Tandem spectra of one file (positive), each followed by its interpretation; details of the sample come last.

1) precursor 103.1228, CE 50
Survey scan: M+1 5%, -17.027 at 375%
86.0963   100.0 (C5H12N+ (NH3 lost)),
69.0699   7.9
Assignment: [M+H]+ of C5H14N2: Cadaverine, NCCCCCN. Class: Organonitrogen compounds. Estimated probability 0.91. Elutes at 14.3 min.
Candidates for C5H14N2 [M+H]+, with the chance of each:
  Cadaverine, NCCCCCN: 0.91
  other: 0.09

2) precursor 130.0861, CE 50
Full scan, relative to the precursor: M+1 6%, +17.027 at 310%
130.0861   22.8 (C6H12NO2+ (precursor)),
84.0807   100.0 (C5H10N+ (CH2O2 lost)),
84.0443   11.3 (C4H6NO+ (C2H6O lost)),
70.0650   11.0 (C4H8N+ (C2H4O2 lost))
Assignment: The ion is C6H12NO2+. Class: Carboxylic acids and derivatives. May be an in-source fragment. Estimated probability 1.00. Elutes at 14.3 min.

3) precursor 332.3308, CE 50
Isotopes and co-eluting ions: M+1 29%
332.3312   45.4 (C23H42N+ (precursor)),
240.2688   24.2 (C16H34N+ (C7H8 lost)),
129.1022   15.1,
91.0542   100.0 (C7H7+),
84.0808   14.0 (C5H10N+),
70.0650   5.9 (C4H8N+),
58.0651   48.2 (C3H8N+)
Assignment: The ion is C23H42N+. Class: Benzene and substituted derivatives. Estimated probability 1.00. Elutes at 14.3 min.

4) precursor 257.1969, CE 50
223.1444   37.0,
198.8166   7.1,
139.0863   38.9 (C7H11N2O+ (C5H14N2O lost)),
129.1019   16.1 (C6H13N2O+ (C6H12N2O lost)),
126.0552   12.8 (C6H8NO2+ (C6H17N3 lost)),
98.0963   99.2 (C6H12N+ (C6H13N3O2 lost)),
98.0600   39.7 (C5H8NO+ (C7H17N3O lost)),
84.0806   100.0 (C5H10N+ (C7H15N3O2 lost)),
70.0651   39.4 (C4H8N+ (C8H17N3O2 lost))
Assignment: The ion is C12H25N4O2+. Class: Carboxylic acids and derivatives. Estimated probability 0.93. Elutes at 14.3 min.

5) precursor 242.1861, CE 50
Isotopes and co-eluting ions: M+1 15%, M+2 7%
242.1877   21.1 (C12H24N3O2+ (precursor)),
225.1600   100.0 (C12H21N2O2+ (NH3 lost)),
197.1655   39.7 (C11H21N2O+ (CH3NO lost)),
152.1437   24.5 (C10H18N+ (C2H6N2O2 lost)),
141.1021   58.8 (C7H13N2O+ (C5H11NO lost)),
113.1073   27.0 (C6H13N2+ (C6H11NO2 lost)),
112.0760   22.9 (C6H10NO+ (C6H14N2O lost)),
86.0963   51.1 (C5H12N+ (C7H12N2O2 lost)),
85.0396   21.1 (C3H5N2O+ (C9H19NO lost)),
84.0806   97.3 (C5H10N+ (C7H14N2O2 lost))
Assignment: Ion C12H24N3O2+, likely [M+H]+ of C12H23N3O2; structure open. Estimated probability 0.74. Elutes at 14.3 min.
Candidates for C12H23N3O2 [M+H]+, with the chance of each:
  3-(4-aminobutyl)-6-(2-methylpropyl)piperazine-2,5-dione, CC(C)CC1NC(=O)C(CCCCN)NC1=O: 0.34
  3-(4-aminobutyl)-6-[(2S)-butan-2-yl]piperazine-2,5-dione, CCC(C)C1NC(=O)C(CCCCN)NC1=O (in silico): 0.12
  other: 0.54

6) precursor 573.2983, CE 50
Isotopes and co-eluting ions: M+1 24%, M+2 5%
388.2188   88.3 (C16H30N5O6+ (C7H11N3O3 lost)),
171.0763   87.0 (C7H11N2O3+),
147.1130   32.3 (C6H15N2O2+),
143.0817   45.3 (C6H11N2O2+),
130.0862   30.8 (C6H12NO2+),
129.1024   50.9 (C6H13N2O+),
86.0600   100.0 (C4H8NO+),
84.0806   82.7 (C5H10N+),
84.0443   36.4 (C4H6NO+),
75.0552   58.0 (C2H7N2O+)
Assignment: Ion C23H41N8O9+, likely [M+H]+ of C23H40N8O9; structure open. Class: Carboxylic acids and derivatives. Estimated probability 0.98. Elutes at 14.3 min.
Candidates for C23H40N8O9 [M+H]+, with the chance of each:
  CC(NC(=O)CNC(=O)C1CC(O)CN1C(=O)C(CCC(N)=O)NC(=O)CN)C(=O)NC(CCCCN)C(=O)O (in silico): 0.19
  other: 0.81

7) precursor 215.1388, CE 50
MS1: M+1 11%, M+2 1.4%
70.0650   100.0 (C4H8N+ (C6H11NO3 lost))
Assignment: The ion is C10H19N2O3+. Class: Carboxylic acids and derivatives. May be an in-source fragment. Estimated probability 1.00. Elutes at 14.3 min.

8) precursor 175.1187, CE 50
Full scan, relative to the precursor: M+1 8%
175.1193   5.1 (C6H15N4O2+ (precursor)),
130.0971   5.7 (C5H12N3O+ (CH3NO lost)),
116.0706   15.1 (C5H10NO2+ from *CCCC(N)C(=O)O),
112.0762   7.1,
84.0808   8.0,
72.0808   10.9 (C4H10N+ (C2H5N3O2 lost)),
70.0650   100.0 (C4H8N+ (C2H7N3O2 lost)),
60.0555   26.9,
50.9205   4.1
Assignment: [M+H]+ of Arginine (C6H14N4O2); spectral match. N=C(N)NCCCC(N)C(=O)O Isomers are not excluded. Belongs to Carboxylic acids and derivatives. Elutes at 14.3 min.

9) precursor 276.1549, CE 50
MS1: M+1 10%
258.1448   8.0 (C11H20N3O4+ (H2O lost)),
147.1131   8.7 (C6H15N2O2+ (C5H7NO3 lost)),
130.0865   18.9 (C6H12NO2+ (C5H10N2O3 lost)),
129.1023   28.0 (C6H13N2O+ (C5H9NO4 lost)),
102.0554   7.5 (C4H8NO2+ (C7H14N2O3 lost)),
84.0806   100.0 (C5H10N+ (C6H12N2O5 lost)),
84.0443   31.5 (C4H6NO+ (C7H16N2O4 lost)),
74.0600   7.9 (C3H8NO+),
70.0650   15.9 (C4H8N+),
56.0495   5.7 (C3H6N+)
Assignment: Ion C11H22N3O5+, likely [M+H]+ of C11H21N3O5; structure open. Class: Carboxylic acids and derivatives. Estimated probability 0.98. Elutes at 14.3 min.
Candidates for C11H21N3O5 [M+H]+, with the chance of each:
  H-Glu-Lys-OH, NCCCCC(NC(=O)C(N)CCC(=O)O)C(=O)O: 0.44
  gamma-Glutamyllysine, NCCCCC(NC(=O)CCC(N)C(=O)O)C(=O)O: 0.20
  lysylglutamic acid, NCCCCC(N)C(=O)NC(CCC(=O)O)C(=O)O: 0.11
  other: 0.25

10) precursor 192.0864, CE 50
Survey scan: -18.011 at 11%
146.0813   100.0 (C6H12NO3+ (CH2O2 lost)),
88.0394   56.6 (C3H6NO2+ (C4H8O3 lost)),
56.0494   38.6 (C3H6N+ (C4H8O5 lost)),
45.9709   29.2
Assignment: The ion is C7H14NO5+. Class: Carboxylic acids and derivatives. Estimated probability 0.99. Elutes at 14.3 min.

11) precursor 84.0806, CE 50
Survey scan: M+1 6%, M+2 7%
84.0806   100.0 (C5H10N+ (precursor)),
56.0494   20.8 (C3H6N+ (C2H4 lost)),
55.0542   3.2 (C4H7+ (CH3N lost)),
47.9924   1.2,
42.0337   1.8 (C2H4N+ (C3H6 lost))
Assignment: The ion is C5H10N+. May be an in-source fragment. Estimated probability 1.00. Elutes at 14.3 min.

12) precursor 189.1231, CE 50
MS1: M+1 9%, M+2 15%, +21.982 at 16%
175.9584   12.8,
112.1129   15.4 (C7H14N+ (CH3NO3 lost)),
104.1214   12.9,
101.0710   21.7 (C4H9N2O+ (C4H8O2 lost)),
86.0963   95.2 (C5H12N+ (C3H5NO3 lost)),
72.0807   100.0 (C4H10N+ (C4H7NO3 lost)),
44.0495   24.8 (C2H6N+ (C6H11NO3 lost))
Assignment: The ion is C8H17N2O3+. Class: Carboxylic acids and derivatives. Estimated probability 1.00. Elutes at 14.3 min.

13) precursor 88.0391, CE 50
88.0392   61.9 (C3H6NO2+ (precursor)),
71.0493   6.0,
70.0288   20.5 (C3H4NO+ (H2O lost)),
42.0337   100.0 (C2H4N+ (CH2O2 lost))
Assignment: The ion is C3H6NO2+. May be an in-source fragment. Estimated probability 1.00. Elutes at 14.3 min.

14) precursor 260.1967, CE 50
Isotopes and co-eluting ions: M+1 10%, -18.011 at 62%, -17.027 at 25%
147.1127   9.8 (C6H15N2O2+ (C6H11NO lost)),
130.0861   10.4 (C6H12NO2+ (C6H14N2O lost)),
129.1025   10.2 (C6H13N2O+ (C6H13NO2 lost)),
110.0713   19.8 (C5H8N3+ (C7H18O3 lost)),
86.0964   16.6 (C5H12N+ (C7H14N2O3 lost)),
84.0806   100.0 (C5H10N+ (C7H16N2O3 lost)),
70.0652   7.3 (C4H8N+ (C8H18N2O3 lost)),
56.0497   4.6 (C3H6N+)
Assignment: The ion is C12H26N3O3+. Class: Carboxylic acids and derivatives. May be an in-source fragment. Estimated probability 1.00. Elutes at 14.3 min.

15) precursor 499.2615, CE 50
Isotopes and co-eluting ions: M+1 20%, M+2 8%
499.2646   29.7 (C20H35N8O7+ (precursor)),
482.2423   9.7,
189.0865   7.7 (C7H13N2O4+),
169.1088   22.1 (C7H13N4O+),
155.0833   7.6,
127.0867   11.2 (C6H11N2O+),
112.0872   7.5 (C5H10N3+),
86.0604   11.2 (C4H8NO+),
70.0650   100.0 (C4H8N+)
Assignment: Ion C20H35N8O7+, likely [M+H]+ of C20H34N8O7; structure open. Class: Polypeptides. Estimated probability 0.96. Elutes at 14.3 min.
Candidates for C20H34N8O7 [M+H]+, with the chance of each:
  N=C(N)NCCCC(N)C(=O)NCC(=O)N1CCCC1C(=O)N1CC(O)CC1C(=O)NCC(=O)O (in silico): 0.15
  other: 0.85

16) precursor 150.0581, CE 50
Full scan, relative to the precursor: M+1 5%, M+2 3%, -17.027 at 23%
133.0312   24.3 (C5H9O2S+ (NH3 lost)),
104.0528   41.5 (C4H10NS+ (CH2O2 lost)),
102.0549   11.2 (C4H8NO2+ (CH4S lost)),
87.0264   12.4 (C4H7S+ (CH5NO2 lost)),
84.0443   4.2 (C4H6NO+ (CH6OS lost)),
74.0599   5.1 (C3H8NO+ (C2H4OS lost)),
74.0239   7.5 (C2H4NO2+ (C3H8S lost)),
61.0106   76.1 (C2H5S+ (C3H7NO2 lost)),
56.0494   100.0 (C3H6N+ (C2H6O2S lost))
Assignment: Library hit: Methionine; C5H11NO2S; [M+H]+; CSCCC(N)C(=O)O. (Organic acids and derivatives > Carboxylic acids and derivatives). Elutes at 14.4 min.

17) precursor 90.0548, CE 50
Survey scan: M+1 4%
44.0494   100.0 (C2H6N+ (CH2O2 lost))
Assignment: Ion C3H8NO2+, likely [M+H]+ of C3H7NO2; structure open. Class: Carboxylic acids and derivatives. Estimated probability 1.00. Elutes at 14.4 min.
Candidates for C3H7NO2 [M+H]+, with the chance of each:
  Alanine, CC(N)C(=O)O: 0.28
  Sarcosine, CNCC(=O)O: 0.15
  other: 0.57

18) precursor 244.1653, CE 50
235.1175   6.1,
156.0759   7.3 (C6H10N3O2+ (C5H12O lost)),
147.1129   6.4 (C6H15N2O2+ (C5H7NO lost)),
130.0865   6.7 (C6H12NO2+ (C5H10N2O lost)),
129.1023   8.6 (C6H13N2O+ (C5H9NO2 lost)),
110.0714   16.3 (C5H8N3+ (C6H14O3 lost)),
86.0960   5.4 (C5H12N+ (C6H10N2O3 lost)),
84.0807   36.3 (C5H10N+ (C6H12N2O3 lost)),
70.0650   100.0 (C4H8N+ (C7H14N2O3 lost)),
64.9771   5.0
Assignment: Ion C11H22N3O3+, likely [M+H]+ of C11H21N3O3; structure open. Class: Carboxylic acids and derivatives. Estimated probability 0.98. Elutes at 14.4 min.
Candidates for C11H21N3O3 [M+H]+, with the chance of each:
  Lysylproline, NCCCCC(N)C(=O)N1CCCC1C(=O)O: 0.16
  prolyllysine, NCCCCC(NC(=O)C1CCCN1)C(=O)O: 0.14
  other: 0.70

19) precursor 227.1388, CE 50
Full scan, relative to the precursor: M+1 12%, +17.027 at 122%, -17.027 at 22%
181.1339   72.3 (C10H17N2O+ (CH2O2 lost)),
157.9513   39.9,
153.1377   59.6 (C9H17N2+ (C2H2O3 lost)),
90.0466   38.4 (C7H6+•),
86.0965   57.8 (C5H12N+ (C6H7NO3 lost)),
82.0653   82.4 (C5H8N+ (C6H11NO3 lost)),
72.0807   34.2 (C4H10N+ (C7H9NO3 lost)),
70.0651   100.0 (C4H8N+ (C7H11NO3 lost)),
68.0494   73.2 (C4H6N+ (C7H13NO3 lost)),
58.0650   52.7 (C3H8N+ (C8H11NO3 lost))
Assignment: Ion C11H19N2O3+, likely [M+H]+ of C11H18N2O3; structure open. Class: Carboxylic acids and derivatives. Estimated probability 0.97. Elutes at 14.4 min.
Candidates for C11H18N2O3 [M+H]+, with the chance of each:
  cyclo(L-Leu-L-4-Hyp), CC(C)CC1NC(=O)C2CC(O)CN2C1=O: 0.12
  CC(C)CC1NC(=O)C2C(O)CCN2C1=O: 0.10
  CCC(C)C1NC(=O)C2C(O)CCN2C1=O: 0.07
  CCC(C)C1NC(=O)C2CCC(O)N2C1=O: 0.04
  Staphyloamide A, CCC(C)C1NC(=O)C2(O)CCCN2C1=O: 0.04
  other: 0.63

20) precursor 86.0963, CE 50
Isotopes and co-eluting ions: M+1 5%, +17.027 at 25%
86.0963   100.0 (C5H12N+ (precursor)),
69.0698   6.7 (C5H9+ (NH3 lost)),
44.0494   6.4 (C2H6N+ (C3H6 lost)),
43.0542   1.7 (C3H7+ (C2H5N lost)),
41.0385   3.2 (C3H5+ (C2H7N lost))
Assignment: The ion is C5H12N+. May be an in-source fragment. Estimated probability 1.00. Elutes at 14.4 min.

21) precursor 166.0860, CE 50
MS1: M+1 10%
120.0807   100.0 (C8H10N+ (CH2O2 lost)),
103.0541   15.5 (C8H7+ (CH5NO2 lost))
Assignment: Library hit: Phenylalanine; C9H11NO2; [M+H]+; NC(Cc1ccccc1)C(=O)O. Compound class: Carboxylic acids and derivatives. Elutes at 14.4 min.

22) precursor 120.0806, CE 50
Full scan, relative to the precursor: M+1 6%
120.0806   100.0 (C8H10N+ (precursor)),
103.0541   51.0 (C8H7+ (NH3 lost)),
102.0547   2.1,
93.0698   10.2 (C7H9+ (HCN lost)),
91.0539   5.5 (C7H7+ (CH3N lost)),
77.0386   3.2 (C6H5+ (C2H5N lost)),
74.0600   13.0,
56.0494   13.0 (C3H6N+ (C5H4 lost))
Assignment: The ion is C8H10N+. May be an in-source fragment. Estimated probability 1.00. Elutes at 14.4 min.

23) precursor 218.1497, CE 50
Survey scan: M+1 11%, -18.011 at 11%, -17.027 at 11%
147.1132   4.1 (C6H15N2O2+ (C3H5NO lost)),
130.0865   8.1 (C6H12NO2+ (C3H8N2O lost)),
129.1025   5.1 (C6H13N2O+ (C3H7NO2 lost)),
84.0807   100.0 (C5H10N+ (C4H10N2O3 lost))
Assignment: The ion is C9H20N3O3+. Class: Carboxylic acids and derivatives. Estimated probability 1.00. Elutes at 14.4 min.

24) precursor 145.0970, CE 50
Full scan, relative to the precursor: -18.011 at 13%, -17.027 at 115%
145.0976   21.5 (C6H13N2O2+ (precursor)),
128.0704   100.0 (C6H10NO2+ (NH3 lost)),
100.0754   34.9 (C5H10NO+ (CH3NO lost)),
85.1220   15.0,
82.0650   96.9 (C5H8N+ (CH5NO2 lost)),
75.0166   15.7,
56.0495   28.6 (C3H6N+ (C3H7NO2 lost)),
55.0541   75.9 (C4H7+ (C2H6N2O2 lost))
Assignment: The ion is C6H13N2O2+. Class: Carboxylic acids and derivatives. Estimated probability 1.00. Elutes at 14.4 min.
Candidates, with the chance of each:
  6-aminopiperidine-2-carboxylic acid, NC1CCCC(C(=O)O)N1 as [M+H]+: 0.36
  5-hydroxylysine, NCC(O)CCC(N)C(=O)O as [M+H-H2O]+: 0.18
  5-(aminomethyl)pyrrolidine-2-carboxylic acid, NCC1CCC(C(=O)O)N1 as [M+H]+: 0.05
  other: 0.41

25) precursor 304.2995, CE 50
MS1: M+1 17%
304.2996   28.8 (C21H38N+ (precursor)),
212.2372   20.5 (C14H30N+ (C7H8 lost)),
91.0541   100.0 (C7H7+),
70.0651   10.3 (C4H8N+),
58.0651   37.0 (C3H8N+)
Assignment: Benzododecinium, CCCCCCCCCCCC[N+](C)(C)Cc1ccccc1 or a close isomer (C21H38N, [M]+). Class: Benzene and substituted derivatives. Estimated probability 0.97. Elutes at 14.4 min.
Candidates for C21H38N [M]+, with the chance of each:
  Benzododecinium, CCCCCCCCCCCC[N+](C)(C)Cc1ccccc1: 0.97
  other: 0.03

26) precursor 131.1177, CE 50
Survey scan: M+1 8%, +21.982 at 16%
131.1180   24.9 (C6H15N2O+ (precursor)),
114.0916   39.1 (C6H12NO+ (NH3 lost)),
103.0543   31.0,
86.0964   100.0 (C5H12N+ (CH3NO lost)),
85.0839   75.0,
72.0808   19.4 (C4H10N+ (C2H5NO lost)),
69.0698   48.7 (C5H9+ (CH6N2O lost)),
58.0287   27.2 (C2H4NO+ (C4H11N lost)),
46.0287   29.0 (CH4NO+ (C5H11N lost)),
41.0386   8.3 (C3H5+ (C3H10N2O lost))
Assignment: Ion C6H15N2O+, likely [M+H]+ of C6H14N2O; structure open. Class: Carboxylic acids and derivatives. Estimated probability 0.97. Elutes at 14.4 min.
Candidates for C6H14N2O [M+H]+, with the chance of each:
  N-(5-aminopentyl)formamide, NCCCCCNC=O: 0.45
  other: 0.55

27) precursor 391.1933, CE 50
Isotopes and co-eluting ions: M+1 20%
391.1953   39.2 (C14H27N6O7+ (precursor)),
189.0870   28.2 (C7H13N2O4+),
175.1182   62.6 (C6H15N4O2+),
126.0548   21.7 (C6H8NO2+),
116.0705   28.3 (C5H10NO2+),
102.0552   23.7 (C4H8NO2+),
84.0445   21.0 (C4H6NO+),
70.0650   100.0 (C4H8N+),
60.0556   26.9,
60.0445   38.7 (C2H6NO+)
Assignment: Ion C14H27N6O7+, likely [M+H]+ of C14H26N6O7; structure open. Class: Polypeptides. Estimated probability 0.98. Elutes at 14.4 min.
Candidates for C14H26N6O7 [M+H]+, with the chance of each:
  Ser-Glu-Arg, NC(N)=NCCCC(NC(=O)C(CCC(=O)O)NC(=O)C(N)CO)C(=O)O: 0.48
  Glu-Ser-Arg, NC(N)=NCCCC(NC(=O)C(CO)NC(=O)C(N)CCC(=O)O)C(=O)O: 0.04
  other: 0.48

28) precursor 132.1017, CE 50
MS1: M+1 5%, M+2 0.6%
86.0963   100.0 (C5H12N+ (CH2O2 lost)),
69.0697   5.6 (C5H9+ (CH5NO2 lost)),
57.0334   7.2,
44.0494   12.6 (C2H6N+ (C4H8O2 lost))
Assignment: [M+H]+ of C6H13NO2. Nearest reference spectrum Leucine, CC(C)CC(N)C(=O)O; the fit is partial, so an isomer is as likely. The spectrum does not separate it from Norleucine (CCCCC(N)C(=O)O). Class: Organic acids and derivatives / Carboxylic acids and derivatives. Elutes at 14.4 min.

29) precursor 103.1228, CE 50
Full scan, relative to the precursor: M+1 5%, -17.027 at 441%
86.0963   100.0 (C5H12N+ (NH3 lost)),
69.0698   8.3
Assignment: [M+H]+ of C5H14N2: Cadaverine, NCCCCCN. Class: Organonitrogen compounds. Estimated probability 0.91. Elutes at 14.4 min.
Candidates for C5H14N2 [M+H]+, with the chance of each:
  Cadaverine, NCCCCCN: 0.91
  other: 0.09

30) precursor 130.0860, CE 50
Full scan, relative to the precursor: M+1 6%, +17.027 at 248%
130.0861   24.9 (C6H12NO2+ (precursor)),
84.0806   100.0 (C5H10N+ (CH2O2 lost)),
84.0443   13.6 (C4H6NO+ (C2H6O lost)),
70.0650   8.3 (C4H8N+ (C2H4O2 lost))
Assignment: The ion is C6H12NO2+. Class: Carboxylic acids and derivatives. May be an in-source fragment. Estimated probability 1.00. Elutes at 14.4 min.

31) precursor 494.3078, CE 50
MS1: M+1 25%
433.9006   8.1,
266.1621   10.1 (C14H22N2O3+•),
231.1249   87.9 (C14H17NO2+•),
229.1549   25.8 (C11H21N2O3+),
129.1016   14.6 (C6H13N2O+),
110.0712   93.9 (C5H8N3+),
101.1071   8.4 (C5H13N2+),
84.0806   84.6 (C5H10N+),
70.0650   100.0 (C4H8N+)
Assignment: Ion C23H40N7O5+, likely [M+H]+ of C23H39N7O5; structure open. Class: Polypeptides. Estimated probability 0.99. Elutes at 14.4 min.
Candidates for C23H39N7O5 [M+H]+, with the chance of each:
  CCC(C)C(NC(=O)C1CCCN1C(=O)C(Cc1cnc[nH]1)NC(=O)C(N)CCCCN)C(=O)O (in silico): 0.06
  CC(C)CC(NC(=O)C1CCCN1C(=O)C(Cc1cnc[nH]1)NC(=O)C(N)CCCCN)C(=O)O (in silico): 0.06
  other: 0.88

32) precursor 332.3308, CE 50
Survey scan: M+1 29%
332.3303   21.9 (C23H42N+ (precursor)),
240.2686   21.6 (C16H34N+ (C7H8 lost)),
91.0541   100.0 (C7H7+),
84.0807   4.0 (C5H10N+),
58.0651   32.4 (C3H8N+)
Assignment: Benzyl-dimethyl-tetradecylammonium, CCCCCCCCCCCCCC[N+](C)(C)Cc1ccccc1 or a close isomer (C23H42N, [M]+). Class: Benzene and substituted derivatives. Estimated probability 0.96. Elutes at 14.4 min.
Candidates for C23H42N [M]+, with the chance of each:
  Benzyl-dimethyl-tetradecylammonium, CCCCCCCCCCCCCC[N+](C)(C)Cc1ccccc1: 0.96
  other: 0.04

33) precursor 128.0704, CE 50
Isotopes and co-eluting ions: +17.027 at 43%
128.0708   44.5 (C6H10NO2+ (precursor)),
100.0759   17.9 (C5H10NO+ (CO lost)),
82.0650   100.0 (C5H8N+ (CH2O2 lost)),
58.0334   6.4,
55.0541   61.6 (C4H7+ (C2H3NO2 lost))
Assignment: The ion is C6H10NO2+. Estimated probability 1.00. Elutes at 14.4 min.
Candidates, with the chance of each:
  O=C(O)C1=NCCCC1 as [M+H]+: 0.16
  Isoguvacine, O=C(O)C1=CCNCC1 as [M+H]+: 0.07
  O=C(O)C1CCC(O)CN1 as [M+H-H2O]+: 0.04
  4-Methylene-proline, C=C1CNC(C(=O)O)C1 as [M+H]+: 0.04
  other: 0.69

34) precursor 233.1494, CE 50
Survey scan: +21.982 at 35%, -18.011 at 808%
230.1148   11.4,
154.0896   11.8,
86.0962   57.6 (C5H12N+ (C5H9NO4 lost)),
84.0807   29.4 (C5H10N+ (C5H11NO4 lost)),
74.0598   100.0 (C3H8NO+ (C7H13NO3 lost)),
56.0495   17.1 (C3H6N+ (C7H15NO4 lost))
Assignment: Ion C10H21N2O4+, likely [M+H]+ of C10H20N2O4; structure open. Class: Carboxylic acids and derivatives. Estimated probability 0.97. Elutes at 14.4 min.
Candidates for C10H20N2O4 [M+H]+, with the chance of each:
  Threonylleucine, CC(C)CC(NC(=O)C(N)C(C)O)C(=O)O: 0.11
  Thr-Ile, CCC(C)C(NC(=O)C(N)C(C)O)C(=O)O: 0.05
  other: 0.84

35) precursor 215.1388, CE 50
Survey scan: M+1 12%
70.0650   100.0 (C4H8N+ (C6H11NO3 lost))
Assignment: The ion is C10H19N2O3+. Class: Carboxylic acids and derivatives. May be an in-source fragment. Estimated probability 1.00. Elutes at 14.4 min.

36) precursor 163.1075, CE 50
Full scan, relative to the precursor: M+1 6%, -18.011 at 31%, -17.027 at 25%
128.0704   61.0 (C6H10NO2+ (H2O + NH3 lost)),
100.0756   32.3 (C5H10NO+ (CH5NO2 lost)),
84.0805   13.5 (C5H10N+ (CH5NO3 lost)),
82.0650   100.0 (C5H8N+ (CH7NO3 lost)),
74.0238   29.7 (C2H4NO2+ (C4H11NO lost)),
56.0494   35.5 (C3H6N+ (C3H9NO3 lost)),
55.0542   47.6 (C4H7+ (C2H8N2O3 lost))
Assignment: C6H14N2O3, seen as [M+H]+. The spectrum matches 5-hydroxylysine, NCC(O)CCC(N)C(=O)O (MSI level 2). Compound class: Carboxylic acids and derivatives. Elutes at 14.4 min.

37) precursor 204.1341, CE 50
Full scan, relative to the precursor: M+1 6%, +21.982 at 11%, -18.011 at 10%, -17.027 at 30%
189.2110   5.1,
130.0863   19.6 (C6H12NO2+ (C2H6N2O lost)),
129.1022   21.5 (C6H13N2O+ (C2H5NO2 lost)),
84.0806   100.0 (C5H10N+ (C3H8N2O3 lost))
Assignment: Ion C8H18N3O3+, likely [M+H]+ of C8H17N3O3; structure open. Class: Carboxylic acids and derivatives. Estimated probability 0.98. Elutes at 14.4 min.
Candidates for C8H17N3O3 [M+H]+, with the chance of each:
  GK dipeptide, NCCCCC(NC(=O)CN)C(=O)O: 0.51
  lysylglycine, NCCCCC(N)C(=O)NCC(=O)O: 0.10
  other: 0.39

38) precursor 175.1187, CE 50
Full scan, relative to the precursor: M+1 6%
175.1185   12.0 (C6H15N4O2+ (precursor)),
130.0976   11.5 (C5H12N3O+ (CH3NO lost)),
116.0706   18.3 (C5H10NO2+ from *CCCC(N)C(=O)O),
112.0756   10.8,
84.0807   14.6,
72.0809   7.4 (C4H10N+ (C2H5N3O2 lost)),
70.0650   100.0 (C4H8N+ (C2H7N3O2 lost)),
60.0556   36.3,
43.9064   4.9
Assignment: Neutral formula C6H14N4O2 ([M+H]+); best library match Arginine, SMILES N=C(N)NCCCC(N)C(=O)O. Compound class: Carboxylic acids and derivatives. Elutes at 14.4 min.

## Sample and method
Source: Escherichia coli
Mass spectrometer: Thermo Orbitrap Exploris 240
Run details: time: 4 h; material: culture supernatant; treatment: untreated growth control; strain: clinical isolate
Study: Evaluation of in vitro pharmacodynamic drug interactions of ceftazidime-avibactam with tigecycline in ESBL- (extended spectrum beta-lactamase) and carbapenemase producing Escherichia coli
